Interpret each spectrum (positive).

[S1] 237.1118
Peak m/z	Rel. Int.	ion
196.1046	40
195.1012	999	C11H15O3+ (loss of C2H2O)
195.0358	195
163.0750	96	C10H11O2+ (loss of C3H6O2)
153.0542	21
134.9783	37
116.9680	409
Interpretation: The ion is C13H17O4+. (p = 0.94). Retention time: 2.4 min.

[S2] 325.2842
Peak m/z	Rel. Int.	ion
325.2807	25
308.2582	50	C19H34NO2+ (loss of NH3)
297.1842	68
283.2820	53
282.2787	999	C18H36NO+ (loss of HNCO)
255.1372	23
203.1061	29
175.1112	29
161.0958	115	C11H13O+
149.0594	142	C9H9O2+
147.0803	61	C10H11O+
135.0804	83	C9H11O+
133.0645	76	C9H9O+
123.1170	47	C9H15+
121.0283	58	C7H5O2+
109.1012	77	C8H13+
107.0492	48	C7H7O+
99.0806	23
95.0858	80	C7H11+
93.0705	25
92.0238	25
81.0705	47	C6H9+
69.0704	58	C5H9+
67.0549	26
57.0706	27
Interpretation: C19H37N2O2+ fits the precursor and fragments; [M+H]+ of C19H36N2O2. Structure not assigned. Retention time: 3.1 min.

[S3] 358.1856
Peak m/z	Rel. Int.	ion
255.1223	76	C13H19O5+
237.1116	220	C13H17O4+
196.1047	54
195.1013	999	C11H15O3+
163.0746	26
99.0444	63	C5H7O2+
85.0289	146	C4H5O2+
Interpretation: The ion is C17H28NO7+. (p = 0.97). Retention time: 2.4 min.

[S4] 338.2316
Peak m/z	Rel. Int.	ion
270.8452	47
228.1600	41	C12H22NO3+
217.1226	58
198.1281	46
161.0959	84	C11H13O+
149.0597	49	C9H9O2+
149.0231	44	C8H5O3+
135.1167	44	C10H15+
123.0245	129
111.1173	51	C8H15+
109.1013	106	C8H13+
107.0858	58	C8H11+
97.1014	55	C7H13+
97.0653	37
95.0860	370	C7H11+
93.0703	66	C7H9+
91.0546	179	C7H7+
83.0860	243	C6H11+
81.0704	292	C6H9+
79.0547	92	C6H7+
69.0704	279	C5H9+
68.8787	40
67.0548	304	C5H7+
60.0815	999
57.0705	47	C4H9+
57.0342	57	C3H5O+
55.0548	56	C4H7+
Interpretation: The ion is C19H32NO4+. (p = 0.97). Retention time: 3.0 min.

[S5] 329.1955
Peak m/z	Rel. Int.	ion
297.1673	126
269.1742	315
257.7550	63
237.1485	71	C14H21O3+ (loss of C3H8O3)
213.1119	54	C11H17O4+
209.1527	361
209.0805	219
199.0975	82	C10H15O4+
181.0852	63
167.1070	82	C10H15O2+
163.0750	999	C10H11O2+
155.0702	115	C8H11O3+
153.0907	266	C9H13O2+
135.0803	662	C9H11O+
125.0956	80	C8H13O+
111.0441	82	C6H7O2+
109.1016	70	C8H13+
107.0856	780	C8H11+
106.0652	66
98.9846	361
95.0860	65	C7H11+
92.0248	156	C6H4O+•
92.0187	308
91.0549	60	C7H7+
83.0864	57	C6H11+
81.0704	107	C6H9+
69.0703	71	C5H9+
67.0547	65	C5H7+
Interpretation: C17H29O6+; most likely C17H28O6 as [M+H]+. No structure assigned. (p = 0.95). Retention time: 2.6 min.

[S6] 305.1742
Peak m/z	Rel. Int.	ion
305.1729	46	precursor
273.1477	244
245.1529	23
242.1248	37
241.1216	957
214.1306	58
213.1269	999	C15H17O+ (loss of C3H8O3)
195.1167	48	C15H15+
186.1356	23
185.1321	470	C14H17+
171.1169	35
171.0799	68	C12H11O+
158.1044	30
157.1008	790	C12H13+
143.0853	431	C11H11+
129.0697	49	C10H9+
113.0598	53	C6H9O2+
107.0855	25
105.0701	248	C8H9+
92.0221	26
91.0546	113	C7H7+
69.0341	436	C4H5O+
58.0658	21
Interpretation: The ion is C18H25O4+. (p = 0.99). Retention time: 2.6 min.

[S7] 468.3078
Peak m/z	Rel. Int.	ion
468.3078	519	precursor
450.2963	62
285.2415	32
185.0768	25
184.0731	999	C5H15NO4P+
159.0203	28
146.9814	104
124.9997	118	C2H6O4P+
105.1106	20
104.1072	829	C5H14NO+
97.0052	49	CH6O3P+
86.0969	283	C5H12N+
83.0496	35
71.0861	20
60.0815	76	C3H10N+
52.0346	24
Interpretation: The ion is C22H47NO7P+. Likely class: Glycerophospholipids. (p = 1.00). Retention time: 3.0 min.

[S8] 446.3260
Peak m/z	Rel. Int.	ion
446.3304	188	precursor
429.2057	139
428.3155	999	C27H42NO3+ (loss of H2O)
391.1424	249
387.1910	193
353.1873	544
339.2677	246	C24H35O+
331.1298	290
321.2580	263	C24H33+
297.1247	258
241.0625	125
215.1792	115	C16H23+
175.1482	113	C13H19+
175.0151	249
172.0967	137	C8H14NO3+
165.0309	981
149.0232	669	C8H5O3+
147.1166	327	C11H15+
133.1010	253	C10H13+
119.0855	624	C9H11+
119.0492	181	C8H7O+
107.0857	157	C8H11+
95.0259	142
90.0554	862	C3H8NO2+
83.0497	142	C5H7O+
60.0816	161	C3H10N+
59.0611	929
57.0707	175	C4H9+
Interpretation: The ion is C27H44NO4+. Likely class: Steroids and steroid derivatives. (p = 0.96). Retention time: 2.4 min.

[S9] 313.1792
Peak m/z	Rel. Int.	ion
313.1787	133	precursor
295.1676	25
271.2271	26
196.1416	28
192.1095	45
191.1063	999	C12H15O2+
163.1113	429	C11H15O+
163.0750	158	C10H11O2+
149.0595	120	C9H9O2+
136.0837	27
135.0803	638	C9H11O+
121.0285	50	C7H5O2+
109.1013	22
107.0493	462	C7H7O+
98.9845	167
95.0859	25
92.0215	27
83.0859	23
81.0704	35
Interpretation: C20H25O3+; most likely C20H24O3 as [M+H]+. No structure assigned. (p = 0.92). Retention time: 2.9 min.
Candidates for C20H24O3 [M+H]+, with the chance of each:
- 2-[[4-[2-(4-ethoxyphenyl)propan-2-yl]phenoxy]methyl]oxirane, CCOc1ccc(C(C)(C)c2ccc(OCC3CO3)cc2)cc1, p=0.22
- COc1ccc(C(C)(C)c2ccc(OC(C)=O)c(C)c2)cc1C, p=0.06
- CCOc1ccc(C(C(=O)CC)c2ccc(OCC)cc2)cc1 (in silico), p=0.04
- other, p=0.68

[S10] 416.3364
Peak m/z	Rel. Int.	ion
416.3357	652	precursor
350.0271	21
229.9305	21
197.9377	21
157.0994	23
155.0095	35
152.0800	21
145.0493	31
123.1171	22
120.0890	78
119.0855	475	C9H11+
97.0649	39
95.0855	24
89.0600	24
85.0288	999	C4H5O2+
81.0701	47	C6H9+
67.0547	23
60.0814	83	C3H10N+
59.0610	147
Interpretation: CAR 16:0;O, C23H45NO5, [M+H]+; acylcarnitine by its class-specific fragments. Only the carbons, unsaturation and extra oxygens of the chain are known. Retention time: 3.0 min.

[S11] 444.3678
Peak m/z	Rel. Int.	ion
444.3676	698	precursor
145.0491	68	C6H9O4+
144.1015	35
92.0223	35
89.0604	20
85.0288	999	C4H5O2+
71.0859	23
69.0706	21
60.0814	105	C3H10N+
Interpretation: [M+H]+ of CAR 18:0;O, C25H49NO5 (rule-based lipid annotation). Retention time: 4.1 min.

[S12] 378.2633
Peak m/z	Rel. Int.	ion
378.2607	23	precursor
304.2600	40
264.0620	22
262.2532	76	C18H32N+
151.0963	23
149.0591	38
135.0805	25
123.1177	20
100.1124	999	C6H14N+
97.1016	21
92.0202	39
83.0860	150	C6H11+
Interpretation: The ion is C22H36NO4+. (p = 1.00). Retention time: 3.0 min.

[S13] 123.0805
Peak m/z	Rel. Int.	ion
123.0804	999	precursor
110.1134	11
105.0340	11
96.0811	83
95.0857	84	C7H11+ (loss of CO)
95.0491	18	C6H7O+ (loss of C2H4)
92.0213	135
82.9454	103
81.0704	356	C6H9+ (loss of C2H2O)
79.0548	48	C6H7+ (loss of C2H4O)
69.0703	11
67.0549	83	C5H7+ (loss of C3H4O)
62.9769	11
Interpretation: C8H11O+; most likely C8H10O as [M+H]+. No structure assigned. (p = 0.96). Retention time: 2.3 min.

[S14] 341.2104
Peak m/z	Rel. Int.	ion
220.1411	43
219.1377	999	C14H19O2+
219.1045	30
201.1278	29
191.1069	126	C12H15O2+
173.0959	148	C12H13O+
163.1111	416	C11H15O+
161.0955	23
149.0592	96	C9H9O2+
145.1013	43	C11H13+
141.1257	24
135.0801	182	C9H11O+
134.0681	28
123.1164	40
109.1012	45	C8H13+
107.0860	32
107.0493	235	C7H7O+
106.8705	24
97.1019	27
95.0858	27
92.0253	27
92.0201	46
83.0861	29
81.0702	29
69.0704	30
67.0548	33
65.9731	24
57.0706	25
Interpretation: C22H29O3+; most likely C22H28O3 as [M+H]+. No structure assigned. (p = 0.96). Retention time: 3.5 min.

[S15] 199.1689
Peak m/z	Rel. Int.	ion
116.9858	64
111.1170	575	C8H15+ (loss of C4H8O2)
100.0760	229
98.9758	131
98.0969	55
83.0861	137	C6H11+
74.0970	677
72.0449	26
71.0499	22
69.0705	999	C5H9+
55.0549	90	C4H7+
Interpretation: C12H23O2+; most likely C12H22O2 as [M+H]+. No structure assigned. (p = 0.95). Retention time: 3.8 min.

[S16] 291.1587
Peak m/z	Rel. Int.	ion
291.1599	265	precursor
269.0552	75
247.1684	470
231.2431	39
219.1377	72	C14H19O2+ (loss of C3H4O2)
205.1219	999	C13H17O2+ (loss of C4H6O2)
191.1065	296	C12H15O2+
159.0806	38
155.1763	38
149.0596	180	C9H9O2+
145.1009	51	C11H13+
135.0188	34
133.0648	45	C9H9O+
131.0860	74	C10H11+
127.1116	69	C8H15O+
119.0856	39
109.1015	194	C8H13+
105.0701	219	C8H9+
99.0440	37
95.0860	60	C7H11+
92.0196	136
85.0653	218	C5H9O+
57.0706	225	C4H9+
Interpretation: The ion is C17H23O4+. (p = 0.91). Retention time: 3.0 min.

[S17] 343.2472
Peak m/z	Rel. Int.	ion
325.3200	120
325.2404	400
307.2268	271	C19H31O3+ (loss of 2 H2O)
293.2108	123	C18H29O3+ (loss of CH6O2)
275.1989	210
240.2321	90
220.1411	72
169.0858	999	C9H13O3+
155.1427	69	C10H19O+
149.1327	64	C11H17+
143.0699	446	C7H11O3+
137.0596	226	C8H9O2+
123.1159	65
111.0442	91	C6H7O2+
109.1013	216	C8H13+
109.0650	112	C7H9O+
107.0855	70	C8H11+
95.0858	285	C7H11+
95.0495	80	C6H7O+
93.0701	231	C7H9+
92.0233	161
92.0183	68
89.0603	83
81.0703	213	C6H9+
69.0706	210	C5H9+
67.0549	79	C5H7+
55.0551	73	C4H7+
55.0186	217	C3H3O+
Interpretation: C19H35O5+; most likely C19H34O5 as [M+H]+. No structure assigned. (p = 0.91). Retention time: 3.4 min.

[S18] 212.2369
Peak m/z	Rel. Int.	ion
212.2367	999	precursor
185.0955	15
175.8997	13
153.1380	22
108.9264	12
97.1012	110	C7H13+
92.0230	16
92.0179	11
88.0759	119
83.0861	159	C6H11+
81.0702	17	C6H9+
71.0861	51	C5H11+
69.0705	203	C5H9+
67.0547	10	C5H7+
57.0705	50	C4H9+
55.0548	53	C4H7+
Interpretation: The ion is C14H30N+. (p = 1.00). Retention time: 4.3 min.

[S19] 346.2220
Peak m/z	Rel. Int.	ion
336.2867	52
327.2996	49
319.3699	46
300.8951	46
297.1690	741
269.1738	217
255.1221	54
241.1058	171
237.1463	78
209.1533	478	C13H21O2+
209.0806	289
199.0961	87	C10H15O4+
195.1019	208
188.8402	44
167.1060	214	C10H15O2+
163.0750	999	C10H11O2+
153.0908	319	C9H13O2+
135.0804	644	C9H11O+
119.0860	54	C9H11+
113.0600	70	C6H9O2+
107.0857	687	C8H11+
92.0198	67
81.0696	45	C6H9+
69.0704	39
Interpretation: C17H32NO6+; most likely C17H28O6 as [M+NH4]+. No structure assigned. (p = 0.97). Retention time: 2.6 min.

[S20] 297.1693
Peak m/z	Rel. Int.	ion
279.2319	192
269.1749	70	C15H25O4+ (loss of CO)
256.2633	71
254.2465	165
237.1484	71	C14H21O3+ (loss of C2H4O2)
209.1529	285
209.0805	116	C11H13O4+ (loss of C5H12O)
199.0962	99	C10H15O4+ (loss of C6H10O)
195.1018	124	C11H15O3+
181.0858	135	C10H13O3+
167.1066	159	C10H15O2+
163.0750	863	C10H11O2+
153.0907	284	C9H13O2+
137.0959	80	C9H13O+
135.0803	999	C9H11O+
125.0965	108	C8H13O+
123.1167	66	C9H15+
123.0240	70
119.0854	59	C9H11+
111.0445	106	C6H7O2+
109.1014	155	C8H13+
107.0857	802	C8H11+
107.0493	84	C7H7O+
95.0859	106	C7H11+
81.0703	84	C6H9+
69.0704	59	C5H9+
67.0548	56	C5H7+
57.0706	67	C4H9+
Interpretation: The ion is C16H25O5+. (p = 0.99). Retention time: 2.5 min.

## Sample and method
Source: Homo sapiens
Instrument: Q-Exactive MS
Study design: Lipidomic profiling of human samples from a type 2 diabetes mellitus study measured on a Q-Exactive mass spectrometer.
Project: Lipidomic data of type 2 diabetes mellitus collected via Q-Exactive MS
Tags: metabolomics
